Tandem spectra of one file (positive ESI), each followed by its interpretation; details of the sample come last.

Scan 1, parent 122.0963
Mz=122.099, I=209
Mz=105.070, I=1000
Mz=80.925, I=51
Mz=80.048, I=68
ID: Ion formula C8H12N+; adduct and structure open. Elutes at 383 s.
Assigned peaks: 80.048: C5H6N+; 105.070: C8H9+

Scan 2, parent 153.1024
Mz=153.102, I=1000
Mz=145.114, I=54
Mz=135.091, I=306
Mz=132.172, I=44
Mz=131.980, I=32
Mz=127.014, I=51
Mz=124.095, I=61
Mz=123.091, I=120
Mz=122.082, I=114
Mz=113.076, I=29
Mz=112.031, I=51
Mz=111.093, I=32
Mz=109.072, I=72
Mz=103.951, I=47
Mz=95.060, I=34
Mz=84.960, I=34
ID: Likely formula C8H12N2O ([M+H]+, ion C8H13N2O+). Elutes at 775 s.
Assigned peaks: 95.060: C5H7N2+; 111.093: C6H11N2+; 123.091: C7H11N2+; 135.091: C8H11N2+; 153.102: precursor
Chance of each structure for C8H12N2O [M+H]+: CCc1cnc(CCO)cn1 (in silico): 0.06; Cc1cnc(CCO)c(C)n1 (in silico): 0.04; CCc1cncc(CCO)n1 (in silico): 0.03; none of these: 0.87

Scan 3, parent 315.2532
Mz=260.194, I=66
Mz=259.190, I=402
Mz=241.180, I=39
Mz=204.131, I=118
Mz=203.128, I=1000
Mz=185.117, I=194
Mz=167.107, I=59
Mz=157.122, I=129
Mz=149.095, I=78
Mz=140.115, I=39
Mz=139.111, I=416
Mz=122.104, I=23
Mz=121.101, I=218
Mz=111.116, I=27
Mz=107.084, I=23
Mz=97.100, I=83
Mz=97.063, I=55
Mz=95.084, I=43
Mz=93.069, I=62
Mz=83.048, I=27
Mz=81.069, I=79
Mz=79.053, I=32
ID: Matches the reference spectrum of Dibutyl sebacate. Formula C18H34O4, ion [M+H]+, structure CCCCOC(=O)CCCCCCCCC(=O)OCCCC. Regioisomers cannot be ruled out by MS2. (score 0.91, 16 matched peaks). Elutes at 378 s.
Assigned peaks: 81.069: C6H9+; 93.069: C7H9+; 97.063: C6H9O+; 97.100: C7H13+; 107.084: C8H11+; 111.116: C8H15+; 121.101: C9H13+; 139.111: C9H15O+; 149.095: C10H13O+; 157.122: C9H17O2+ from *CCCCC(=O)OCCCC; 167.107: C10H15O2+; 185.117: C10H17O3+; 203.128: C10H19O4+; 259.190: C14H27O4+ from *OC(=O)CCCCCCCCC(=O)OCCCC

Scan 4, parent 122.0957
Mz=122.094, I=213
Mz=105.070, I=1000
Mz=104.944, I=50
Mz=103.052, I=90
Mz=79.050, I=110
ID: Ion formula C8H12N+; adduct and structure open. Likely class: Benzene and substituted derivatives. Elutes at 695 s.
Assigned peaks: 105.070: C8H9+

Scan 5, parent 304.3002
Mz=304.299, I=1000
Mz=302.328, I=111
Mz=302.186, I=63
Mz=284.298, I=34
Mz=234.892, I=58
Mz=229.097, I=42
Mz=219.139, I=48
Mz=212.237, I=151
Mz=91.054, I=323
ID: Ion formula C21H38N+; adduct and structure open. Likely class: Benzene and substituted derivatives. Elutes at 593 s.
Assigned peaks: 91.054: C7H7+; 212.237: C14H30N+; 304.299: precursor

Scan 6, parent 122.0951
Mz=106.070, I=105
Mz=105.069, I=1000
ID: Ion formula C8H12N+; adduct and structure open. Elutes at 631 s.
Assigned peaks: 105.069: C8H9+

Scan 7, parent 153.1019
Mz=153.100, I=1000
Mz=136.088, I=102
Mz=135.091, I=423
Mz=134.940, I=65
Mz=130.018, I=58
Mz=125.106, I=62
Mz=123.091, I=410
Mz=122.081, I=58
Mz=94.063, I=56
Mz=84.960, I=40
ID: Likely formula C8H12N2O ([M+H]+, ion C8H13N2O+). Elutes at 773 s.
Assigned peaks: 123.091: C7H11N2+; 125.106: C7H13N2+; 135.091: C8H11N2+; 153.100: precursor
Chance of each structure for C8H12N2O [M+H]+: 2-(3,6-dimethylpyrazin-2-yl)ethanol, Cc1cnc(C)c(CCO)n1: 0.30; 2-(5,6-dimethylpyrazin-2-yl)ethanol, Cc1ncc(CCO)nc1C: 0.07; Cc1cnc(CCO)c(C)n1 (in silico): 0.06; none of these: 0.57

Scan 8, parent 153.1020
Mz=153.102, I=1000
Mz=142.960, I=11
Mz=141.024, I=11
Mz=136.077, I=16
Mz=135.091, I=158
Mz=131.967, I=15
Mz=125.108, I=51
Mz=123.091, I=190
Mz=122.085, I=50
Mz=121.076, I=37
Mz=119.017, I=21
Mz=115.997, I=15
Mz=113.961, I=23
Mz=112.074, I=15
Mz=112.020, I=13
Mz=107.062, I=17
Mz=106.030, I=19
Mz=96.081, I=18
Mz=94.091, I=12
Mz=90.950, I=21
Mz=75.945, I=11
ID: Likely formula C8H12N2O ([M+H]+, ion C8H13N2O+). Elutes at 651 s.
Assigned peaks: 96.081: C6H10N+; 112.074: C6H10NO+; 121.076: C7H9N2+; 123.091: C7H11N2+; 125.108: C7H13N2+; 135.091: C8H11N2+; 153.102: precursor
Chance of each structure for C8H12N2O [M+H]+: 2-(3,6-dimethylpyrazin-2-yl)ethanol, Cc1cnc(C)c(CCO)n1: 0.30; 2-(5,6-dimethylpyrazin-2-yl)ethanol, Cc1ncc(CCO)nc1C: 0.07; Cc1cnc(CCO)c(C)n1 (in silico): 0.06; none of these: 0.57

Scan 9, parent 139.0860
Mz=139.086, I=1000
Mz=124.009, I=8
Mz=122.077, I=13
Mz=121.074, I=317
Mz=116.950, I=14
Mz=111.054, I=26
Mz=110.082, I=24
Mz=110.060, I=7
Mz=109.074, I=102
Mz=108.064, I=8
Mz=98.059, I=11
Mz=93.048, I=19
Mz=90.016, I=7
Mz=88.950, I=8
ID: Ion formula C7H11N2O+; adduct and structure open. Elutes at 661 s.
Assigned peaks: 109.074: C6H9N2+; 111.054: C5H7N2O+; 121.074: C7H9N2+; 139.086: precursor

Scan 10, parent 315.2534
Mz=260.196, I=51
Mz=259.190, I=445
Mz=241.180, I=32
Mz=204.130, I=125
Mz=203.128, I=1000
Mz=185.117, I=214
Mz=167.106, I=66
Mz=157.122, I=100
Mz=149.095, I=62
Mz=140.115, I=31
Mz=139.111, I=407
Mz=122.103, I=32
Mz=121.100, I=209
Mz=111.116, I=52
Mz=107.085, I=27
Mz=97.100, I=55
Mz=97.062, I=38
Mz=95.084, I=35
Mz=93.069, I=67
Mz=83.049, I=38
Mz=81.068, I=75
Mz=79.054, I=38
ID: C18H34O4, seen as [M+H]+. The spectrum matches Dibutyl sebacate, CCCCOC(=O)CCCCCCCCC(=O)OCCCC (MSI level 2). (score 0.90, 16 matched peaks). Elutes at 377 s.
Assigned peaks: 93.069: C7H9+; 97.100: C7H13+; 107.085: C8H11+; 111.116: C8H15+; 121.100: C9H13+; 139.111: C9H15O+; 149.095: C10H13O+; 157.122: C9H17O2+ from *CCCCC(=O)OCCCC; 167.106: C10H15O2+; 185.117: C10H17O3+; 203.128: C10H19O4+; 259.190: C14H27O4+ from *OC(=O)CCCCCCCCC(=O)OCCCC

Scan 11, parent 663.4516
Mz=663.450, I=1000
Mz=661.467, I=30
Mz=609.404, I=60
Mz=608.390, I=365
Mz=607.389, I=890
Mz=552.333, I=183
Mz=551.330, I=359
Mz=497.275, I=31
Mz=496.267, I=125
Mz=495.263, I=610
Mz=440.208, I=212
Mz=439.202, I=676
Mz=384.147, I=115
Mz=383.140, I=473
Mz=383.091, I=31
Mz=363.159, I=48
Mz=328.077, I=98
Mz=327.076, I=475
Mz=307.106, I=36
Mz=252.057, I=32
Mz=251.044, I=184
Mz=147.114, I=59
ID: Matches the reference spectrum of Tris(2,4-di-tert-butylphenyl)phosphate. Formula C42H63O4P, ion [M+H]+, structure CC(C)(C)c1ccc(OP(=O)(Oc2ccc(C(C)(C)C)cc2C(C)(C)C)Oc2ccc(C(C)(C)C)cc2C(C)(C)C)c(C(C)(C)C)c1. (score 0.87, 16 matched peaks). Elutes at 572 s.
Assigned peaks: 327.076: C18H16O4P+; 383.140: C22H24O4P+; 439.202: C26H32O4P+; 495.263: C30H40O4P+; 551.330: C34H48O4P+; 607.389: C38H56O4P+; 609.404: C38H58O4P+; 663.450: precursor

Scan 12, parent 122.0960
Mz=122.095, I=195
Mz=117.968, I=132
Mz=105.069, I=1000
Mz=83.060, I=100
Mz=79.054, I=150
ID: Ion formula C8H12N+; adduct and structure open. Elutes at 386 s.
Assigned peaks: 79.054: C6H7+; 105.069: C8H9+; 122.095: precursor

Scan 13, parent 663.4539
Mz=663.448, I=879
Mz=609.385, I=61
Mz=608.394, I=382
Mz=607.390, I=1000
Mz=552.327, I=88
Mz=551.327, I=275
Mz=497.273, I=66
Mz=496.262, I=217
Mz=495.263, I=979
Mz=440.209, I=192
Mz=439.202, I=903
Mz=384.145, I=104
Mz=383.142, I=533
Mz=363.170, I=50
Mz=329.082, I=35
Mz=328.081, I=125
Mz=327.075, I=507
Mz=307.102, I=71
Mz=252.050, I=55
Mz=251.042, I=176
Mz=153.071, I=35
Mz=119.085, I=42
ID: Formula C42H63O4P, ion [M+H]+. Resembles Tris(2,4-di-tert-butylphenyl)phosphate (CC(C)(C)c1ccc(OP(=O)(Oc2ccc(C(C)(C)C)cc2C(C)(C)C)Oc2ccc(C(C)(C)C)cc2C(C)(C)C)c(C(C)(C)C)c1) but not peak for peak; possibly an isomer. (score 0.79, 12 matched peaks). Elutes at 571 s.
Assigned peaks: 327.075: C18H16O4P+; 383.142: C22H24O4P+; 439.202: C26H32O4P+; 495.263: C30H40O4P+; 551.327: C34H48O4P+; 607.390: C38H56O4P+; 663.448: precursor

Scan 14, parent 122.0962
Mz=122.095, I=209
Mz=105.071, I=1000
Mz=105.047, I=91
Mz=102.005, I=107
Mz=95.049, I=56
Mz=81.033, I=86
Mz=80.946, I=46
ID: Ion formula C8H12N+; adduct and structure open. Elutes at 398 s.
Assigned peaks: 105.071: C8H9+; 122.095: precursor

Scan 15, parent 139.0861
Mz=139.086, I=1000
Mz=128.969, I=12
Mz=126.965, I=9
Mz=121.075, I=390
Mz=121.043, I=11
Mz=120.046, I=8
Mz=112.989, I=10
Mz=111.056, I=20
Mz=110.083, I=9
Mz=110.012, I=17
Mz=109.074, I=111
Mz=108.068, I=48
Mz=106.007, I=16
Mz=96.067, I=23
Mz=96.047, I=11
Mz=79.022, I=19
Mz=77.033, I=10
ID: Likely formula C7H10N2O ([M+H]+, ion C7H11N2O+). Elutes at 661 s.
Assigned peaks: 109.074: C6H9N2+; 111.056: C5H7N2O+; 121.075: C7H9N2+; 139.086: precursor
Chance of each structure for C7H10N2O [M+H]+: 2-(3-methylpyrazin-2-yl)ethanol, Cc1nccnc1CCO: 0.15; 2-(6-methylpyrazin-2-yl)ethanol, Cc1cncc(CCO)n1: 0.15; 2-(5-methylpyrazin-2-yl)ethanol, Cc1cnc(CCO)cn1: 0.05; 3-(2-methyl-1H-imidazol-5-yl)prop-2-en-1-ol, Cc1ncc(C=CCO)[nH]1: 0.03; none of these: 0.62

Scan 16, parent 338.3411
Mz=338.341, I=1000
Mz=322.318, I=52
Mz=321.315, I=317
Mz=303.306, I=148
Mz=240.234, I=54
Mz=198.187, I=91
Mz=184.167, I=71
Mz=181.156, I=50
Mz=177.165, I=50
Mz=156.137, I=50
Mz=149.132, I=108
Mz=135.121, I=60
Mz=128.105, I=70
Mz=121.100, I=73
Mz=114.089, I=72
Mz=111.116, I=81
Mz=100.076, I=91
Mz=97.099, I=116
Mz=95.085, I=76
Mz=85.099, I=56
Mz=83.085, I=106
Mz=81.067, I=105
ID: Likely formula C22H43NO ([M+H]+, ion C22H44NO+). Elutes at 464 s.
Assigned peaks: 83.085: C6H11+; 95.085: C7H11+; 97.099: C7H13+; 100.076: C5H10NO+; 111.116: C8H15+; 121.100: C9H13+; 128.105: C7H14NO+; 149.132: C11H17+; 156.137: C9H18NO+; 177.165: C13H21+; 303.306: C22H39+; 321.315: C22H41O+; 338.341: precursor

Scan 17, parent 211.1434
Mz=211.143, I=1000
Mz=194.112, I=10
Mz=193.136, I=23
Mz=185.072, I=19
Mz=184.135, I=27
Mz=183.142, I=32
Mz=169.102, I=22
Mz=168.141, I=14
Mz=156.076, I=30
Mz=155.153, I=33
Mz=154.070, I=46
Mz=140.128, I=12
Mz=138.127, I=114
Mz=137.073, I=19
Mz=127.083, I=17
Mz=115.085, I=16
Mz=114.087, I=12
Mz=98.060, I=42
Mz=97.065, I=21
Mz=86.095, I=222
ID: Ion formula C11H19N2O2+; adduct and structure open. Elutes at 520 s.
Assigned peaks: 86.095: C5H12N+; 97.065: C6H9O+; 98.060: C5H8NO+; 115.085: C5H11N2O+; 138.127: C9H16N+; 155.153: C9H19N2+; 211.143: precursor
Chance of each structure for C11H18N2O2 [M+H]+: Cyclo(proline-leucine), CC(C)CC1NC(=O)C2CCCN2C1=O: 0.19; CCCCC1NC(=O)C2CCCN2C1=O: 0.13; none of these: 0.68

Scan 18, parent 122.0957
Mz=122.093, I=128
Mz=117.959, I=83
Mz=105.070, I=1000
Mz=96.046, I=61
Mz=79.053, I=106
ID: Ion formula C8H12N+; adduct and structure open. Elutes at 664 s.
Assigned peaks: 79.053: C6H7+; 105.070: C8H9+

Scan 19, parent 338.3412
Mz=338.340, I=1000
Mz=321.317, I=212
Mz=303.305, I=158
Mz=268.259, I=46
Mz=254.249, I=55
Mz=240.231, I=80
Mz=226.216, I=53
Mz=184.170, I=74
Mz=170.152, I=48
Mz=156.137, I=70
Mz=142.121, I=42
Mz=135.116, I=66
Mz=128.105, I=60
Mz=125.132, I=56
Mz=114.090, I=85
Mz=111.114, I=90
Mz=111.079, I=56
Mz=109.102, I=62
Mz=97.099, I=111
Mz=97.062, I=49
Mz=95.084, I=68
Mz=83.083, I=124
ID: Likely formula C22H43NO ([M+H]+, ion C22H44NO+). Elutes at 465 s.
Assigned peaks: 95.084: C7H11+; 109.102: C8H13+; 111.079: C7H11O+; 114.090: C6H12NO+; 125.132: C9H17+; 135.116: C10H15+; 142.121: C8H16NO+; 156.137: C9H18NO+; 170.152: C10H20NO+; 184.170: C11H22NO+; 226.216: C14H28NO+; 240.231: C15H30NO+; 254.249: C16H32NO+; 303.305: C22H39+; 321.317: C22H41O+; 338.340: precursor

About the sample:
Species: Escherichia coli
Mass spectrometer: maXis 4G
Sample: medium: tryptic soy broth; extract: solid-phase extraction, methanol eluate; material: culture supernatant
Project: AMG Bloom Attack
